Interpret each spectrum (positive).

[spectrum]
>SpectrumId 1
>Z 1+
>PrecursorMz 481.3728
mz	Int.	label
57.0703	337	C4H9+
70.9335	42
71.0858	121	C5H11+
73.0652	56	C4H9O+
85.1013	98	C6H13+
89.0597	999	C4H9O2+
98.8584	47
133.0860	350	C6H13O3+
177.1122	85	C8H17O4+
-> The ion is C25H53O8+. Estimated probability 0.98. Retention time: 6.7 min.

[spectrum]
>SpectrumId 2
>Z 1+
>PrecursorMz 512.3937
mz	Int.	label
57.0704	30
81.0699	186	C6H9+
84.0810	61	C5H10N+
95.0852	25
102.0913	315	C5H12NO+
123.1168	348	C9H15+
255.2315	575	C16H31O2+
255.2581	21
256.2352	31
312.2892	999	C19H38NO2+
313.2925	87
512.3951	300	precursor
-> Ion formula probably C29H54NO6+. Estimated probability 0.77. Retention time: 6.7 min.

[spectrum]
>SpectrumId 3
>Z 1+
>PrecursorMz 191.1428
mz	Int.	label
57.0703	108	C4H9+
75.0439	22
95.0491	42	C6H7O+ (C7H12 lost)
97.8939	25
99.0442	48
133.0650	50	C9H9O+ (C4H10 lost)
149.0234	31
150.0269	54
150.0660	28
163.1112	40	C11H15O+ (C2H4 lost)
168.0555	28
191.1430	999	precursor
-> Ion C13H19O+, likely [M+H]+ of C13H18O; structure open. Estimated probability 0.96. Retention time: 6.8 min.

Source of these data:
Sample origin: Homo sapiens
Mass spectrometer: Q Exactive
Sample: material: saliva; time: waking; extract: 80% methanol
Study: SEED - Saliva Dataset
Repository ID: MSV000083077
